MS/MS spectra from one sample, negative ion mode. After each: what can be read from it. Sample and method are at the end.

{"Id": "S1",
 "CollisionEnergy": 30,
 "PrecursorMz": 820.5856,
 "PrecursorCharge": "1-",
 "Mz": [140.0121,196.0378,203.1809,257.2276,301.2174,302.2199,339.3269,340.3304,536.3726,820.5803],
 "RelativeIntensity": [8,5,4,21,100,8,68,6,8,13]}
Lipid: PE 20:5_22:0 (C47H84NO8P, [M-H]-). RT = 991 s.
Fragment ions: 140.0121 C2H7NO4P-; 196.0378 C5H11NO5P-; 203.1809 C15H23-; 257.2276 C19H29-; 301.2174 C20H29O2-; 339.3269 C22H43O2-; 536.3726 C27H55NO7P-; 820.5803 precursor

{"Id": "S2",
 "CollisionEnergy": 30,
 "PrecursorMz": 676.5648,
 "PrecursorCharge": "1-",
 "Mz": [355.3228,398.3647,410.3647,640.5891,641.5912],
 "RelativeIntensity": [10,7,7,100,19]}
[M+Cl]- of Cer 39:0;O4, C39H79NO5. RT = 1000 s.
Fragment ions: 355.3228 C22H43O3-; 398.3647 C24H48NO3-; 640.5891 C39H78NO5-

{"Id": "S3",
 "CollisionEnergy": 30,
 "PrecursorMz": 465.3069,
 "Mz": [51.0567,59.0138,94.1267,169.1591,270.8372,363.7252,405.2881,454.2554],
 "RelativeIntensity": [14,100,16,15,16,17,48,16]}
Not annotated. RT = 1003 s

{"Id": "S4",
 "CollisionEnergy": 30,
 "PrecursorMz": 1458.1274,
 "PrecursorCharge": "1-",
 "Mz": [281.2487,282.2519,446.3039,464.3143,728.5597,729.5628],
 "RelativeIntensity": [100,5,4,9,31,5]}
Composition C82H159N2O14P2-; not identified further. Another ion of the same compound would help confirm this. RT = 994 s.
Fragment ions: 281.2487 C18H33O2-; 446.3039 C23H45NO5P-; 464.3143 C23H47NO6P-

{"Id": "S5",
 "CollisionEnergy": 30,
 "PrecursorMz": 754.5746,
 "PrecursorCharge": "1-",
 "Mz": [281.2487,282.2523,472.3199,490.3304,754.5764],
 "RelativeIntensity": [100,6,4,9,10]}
Composition C43H81NO7P-; not identified further. RT = 988 s.
Fragment ions: 281.2487 C18H33O2-; 472.3199 C25H47NO5P-; 490.3304 C25H49NO6P-; 754.5764 precursor

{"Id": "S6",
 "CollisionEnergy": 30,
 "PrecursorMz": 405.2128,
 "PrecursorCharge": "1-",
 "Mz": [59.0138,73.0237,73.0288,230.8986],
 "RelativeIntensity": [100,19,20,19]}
Composition C19H33O9-; not identified further. RT = 1005 s.
Fragment ions: 59.0138 C2H3O2-; 73.0288 C3H5O2-

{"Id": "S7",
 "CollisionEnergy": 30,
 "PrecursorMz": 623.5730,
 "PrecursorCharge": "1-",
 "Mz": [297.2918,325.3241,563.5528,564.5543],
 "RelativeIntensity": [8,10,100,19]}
Likely formula C36H72N2O2 ([M+CH3COO]-, ion C38H75N2O4-). RT = 1001 s.
Fragment ions: 297.2918 C18H37N2O-; 563.5528 C36H71N2O2-
Chance of each structure for C36H72N2O2 [M+CH3COO]-: N-[2-(hexadecanoylamino)ethyl]octadecanamide, CCCCCCCCCCCCCCCCCC(=O)NCCNC(=O)CCCCCCCCCCCCCCC: 0.12; something else: 0.88

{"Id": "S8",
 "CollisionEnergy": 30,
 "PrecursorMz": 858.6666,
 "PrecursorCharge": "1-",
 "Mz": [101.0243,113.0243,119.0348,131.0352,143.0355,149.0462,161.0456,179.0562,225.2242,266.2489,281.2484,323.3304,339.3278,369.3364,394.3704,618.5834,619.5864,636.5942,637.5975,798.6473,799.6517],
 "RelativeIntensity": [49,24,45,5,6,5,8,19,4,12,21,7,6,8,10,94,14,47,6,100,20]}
Likely formula C46H89NO9 ([M+CH3COO]-, ion C48H92NO11-). RT = 1006 s.
Fragment ions: 101.0243 C4H5O3-; 113.0243 C5H5O3-; 119.0348 C4H7O4-; 131.0352 C5H7O4-; 143.0355 C6H7O4-; 149.0462 C5H9O5-; 161.0456 C6H9O5-; 179.0562 C6H11O6-; 266.2489 C17H32NO-; 281.2484 C18H33O2-; 339.3278 C22H43O2-; 618.5834 C40H76NO3-; 636.5942 C40H78NO4-; 798.6473 C46H88NO9-

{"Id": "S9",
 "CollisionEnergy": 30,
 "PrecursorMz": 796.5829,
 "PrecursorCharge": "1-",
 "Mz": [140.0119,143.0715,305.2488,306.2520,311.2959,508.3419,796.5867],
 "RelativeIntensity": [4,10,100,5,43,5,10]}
Lipid: PE 20:0_20:3 (C45H84NO8P, [M-H]-). RT = 995 s.
Fragment ions: 140.0119 C2H7NO4P-; 143.0715 C7H11O3-; 305.2488 C20H33O2-; 311.2959 C20H39O2-; 508.3419 C25H51NO7P-; 796.5867 precursor

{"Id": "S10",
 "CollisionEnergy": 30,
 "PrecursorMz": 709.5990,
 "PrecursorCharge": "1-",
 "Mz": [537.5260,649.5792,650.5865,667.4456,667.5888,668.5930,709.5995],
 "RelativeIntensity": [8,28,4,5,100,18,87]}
Composition C43H81O7-; not identified further. RT = 1000 s.
Fragment ions: 537.5260 C35H69O3-; 649.5792 C41H77O5-; 667.5888 C41H79O6-; 709.5995 precursor

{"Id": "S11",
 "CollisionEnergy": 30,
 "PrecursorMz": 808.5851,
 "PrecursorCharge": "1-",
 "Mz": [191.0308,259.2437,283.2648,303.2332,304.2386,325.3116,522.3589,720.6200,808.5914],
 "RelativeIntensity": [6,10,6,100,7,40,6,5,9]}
Likely formula C46H84NO8P ([M-H]-, ion C46H83NO8P-). RT = 1004 s.
Fragment ions: 259.2437 C19H31-; 283.2648 C18H35O2-; 303.2332 C20H31O2-; 325.3116 C21H41O2-; 808.5914 precursor

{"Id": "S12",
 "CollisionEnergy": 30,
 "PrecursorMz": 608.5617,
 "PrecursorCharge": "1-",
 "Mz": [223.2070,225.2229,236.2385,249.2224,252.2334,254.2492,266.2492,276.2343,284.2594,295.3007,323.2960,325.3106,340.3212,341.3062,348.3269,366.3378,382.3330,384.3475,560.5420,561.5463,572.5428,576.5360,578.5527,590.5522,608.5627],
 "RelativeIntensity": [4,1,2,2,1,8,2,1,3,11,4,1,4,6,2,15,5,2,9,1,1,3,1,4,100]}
Composition C38H74NO4-; not identified further. RT = 990 s.
Fragment ions: 223.2070 C15H27O-; 225.2229 C15H29O-; 236.2385 C16H30N-; 249.2224 C17H29O-; 252.2334 C16H30NO-; 254.2492 C16H32NO-; 266.2492 C17H32NO-; 276.2343 C18H30NO-; 284.2594 C17H34NO2-; 295.3007 C20H39O-; 323.2960 C21H39O2-; 325.3106 C21H41O2-; 340.3212 C21H42NO2-; 341.3062 C21H41O3-; 348.3269 C23H42NO-; 366.3378 C23H44NO2-; 382.3330 C23H44NO3-; 384.3475 C23H46NO3-; 560.5420 C37H70NO2-; 572.5428 C38H70NO2-; 576.5360 C37H70NO3-; 578.5527 C37H72NO3-; 590.5522 C38H72NO3-; 608.5627 precursor

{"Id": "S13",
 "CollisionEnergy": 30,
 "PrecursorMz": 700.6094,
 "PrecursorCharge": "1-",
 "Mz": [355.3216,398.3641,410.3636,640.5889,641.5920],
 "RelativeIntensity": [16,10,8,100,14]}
[M+CH3COO]- of Cer 39:0;O4, C39H79NO5. RT = 1004 s.
Fragment ions: 355.3216 C22H43O3-; 398.3641 C24H48NO3-; 410.3636 C25H48NO3-; 640.5889 C39H78NO5-

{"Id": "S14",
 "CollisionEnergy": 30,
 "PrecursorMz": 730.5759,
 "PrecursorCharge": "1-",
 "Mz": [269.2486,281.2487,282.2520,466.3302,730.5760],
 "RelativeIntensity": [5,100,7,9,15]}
Composition C41H81NO7P-; not identified further. Likely class: Glycerophospholipids. RT = 1006 s.
Fragment ions: 269.2486 C17H33O2-; 281.2487 C18H33O2-; 466.3302 C23H49NO6P-; 730.5760 precursor

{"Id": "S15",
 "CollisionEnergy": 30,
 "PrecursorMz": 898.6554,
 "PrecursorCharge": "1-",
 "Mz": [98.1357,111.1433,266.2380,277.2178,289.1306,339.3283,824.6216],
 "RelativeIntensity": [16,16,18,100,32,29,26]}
Level 3: PC 18:3_22:0 | C48H90NO8P | [M+CH3COO]-. RT = 996 s.
Fragment ions: 277.2178 C18H29O2-

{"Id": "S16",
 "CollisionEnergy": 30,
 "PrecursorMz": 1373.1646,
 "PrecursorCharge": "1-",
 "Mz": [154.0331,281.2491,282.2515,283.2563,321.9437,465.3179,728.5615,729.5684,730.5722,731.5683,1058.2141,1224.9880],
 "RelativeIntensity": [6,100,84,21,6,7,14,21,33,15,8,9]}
Unassigned. RT = 1002 s

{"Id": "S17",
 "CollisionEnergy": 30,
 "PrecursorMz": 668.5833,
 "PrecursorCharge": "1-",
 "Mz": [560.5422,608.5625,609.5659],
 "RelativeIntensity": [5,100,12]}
Composition C40H78NO6-; not identified further. RT = 998 s.
Fragment ions: 560.5422 C37H70NO2-; 608.5625 C38H74NO4-

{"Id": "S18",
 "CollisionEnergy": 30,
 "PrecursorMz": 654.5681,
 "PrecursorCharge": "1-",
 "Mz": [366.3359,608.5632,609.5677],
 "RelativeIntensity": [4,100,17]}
Composition C39H76NO6-; not identified further. RT = 994 s.
Fragment ions: 608.5632 C38H74NO4-

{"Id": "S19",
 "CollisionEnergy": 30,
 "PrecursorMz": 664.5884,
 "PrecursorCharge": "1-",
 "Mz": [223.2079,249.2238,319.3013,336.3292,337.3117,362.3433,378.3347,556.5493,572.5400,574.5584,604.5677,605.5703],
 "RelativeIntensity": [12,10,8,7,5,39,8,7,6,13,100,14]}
Likely formula C39H75NO3 ([M+CH3COO]-, ion C41H78NO5-). Likely class: Sphingolipids. RT = 1003 s.
Fragment ions: 319.3013 C22H39O-; 337.3117 C22H41O2-; 362.3433 C24H44NO-; 572.5400 C38H70NO2-; 574.5584 C38H72NO2-; 604.5677 C39H74NO3-

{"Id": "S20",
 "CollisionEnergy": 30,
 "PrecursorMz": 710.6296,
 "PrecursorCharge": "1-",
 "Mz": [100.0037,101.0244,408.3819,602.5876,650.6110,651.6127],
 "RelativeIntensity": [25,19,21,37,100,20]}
Composition C43H84NO6-; not identified further. RT = 994 s.
Fragment ions: 100.0037 C3H2NO3-; 101.0244 C4H5O3-; 602.5876 C40H76NO2-; 650.6110 C41H80NO4-

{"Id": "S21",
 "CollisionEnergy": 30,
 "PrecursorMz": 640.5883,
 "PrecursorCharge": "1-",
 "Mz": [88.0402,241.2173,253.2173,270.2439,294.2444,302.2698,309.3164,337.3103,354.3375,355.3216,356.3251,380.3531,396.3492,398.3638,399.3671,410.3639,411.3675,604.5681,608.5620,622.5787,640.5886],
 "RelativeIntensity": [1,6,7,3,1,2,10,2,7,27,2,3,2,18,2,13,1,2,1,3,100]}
Composition C39H78NO5-; not identified further. RT = 1006 s.
Fragment ions: 88.0402 C3H6NO2-; 241.2173 C15H29O2-; 253.2173 C16H29O2-; 270.2439 C16H32NO2-; 294.2444 C18H32NO2-; 302.2698 C17H36NO3-; 309.3164 C21H41O-; 337.3103 C22H41O2-; 354.3375 C22H44NO2-; 355.3216 C22H43O3-; 380.3531 C24H46NO2-; 396.3492 C24H46NO3-; 398.3638 C24H48NO3-; 410.3639 C25H48NO3-; 604.5681 C39H74NO3-; 608.5620 C38H74NO4-; 622.5787 C39H76NO4-; 640.5886 precursor

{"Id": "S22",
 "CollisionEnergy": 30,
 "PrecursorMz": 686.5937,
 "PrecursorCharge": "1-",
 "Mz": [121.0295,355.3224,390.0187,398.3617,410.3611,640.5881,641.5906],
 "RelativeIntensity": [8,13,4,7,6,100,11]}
Composition C40H80NO7-; not identified further. RT = 1002 s.
Fragment ions: 121.0295 C7H5O2-; 355.3224 C22H43O3-; 640.5881 C39H78NO5-

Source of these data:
Source: Caenorhabditis elegans
Acquired on: Thermo Orbitrap ID-X Tribrid
Genotype: wild type
Medium: NGM plates with OP50, 51 mM NaCl
Method: negative mode lipidomics, C18
Material: whole worms (day 1 adults)
Time: day 1 adult
Sample: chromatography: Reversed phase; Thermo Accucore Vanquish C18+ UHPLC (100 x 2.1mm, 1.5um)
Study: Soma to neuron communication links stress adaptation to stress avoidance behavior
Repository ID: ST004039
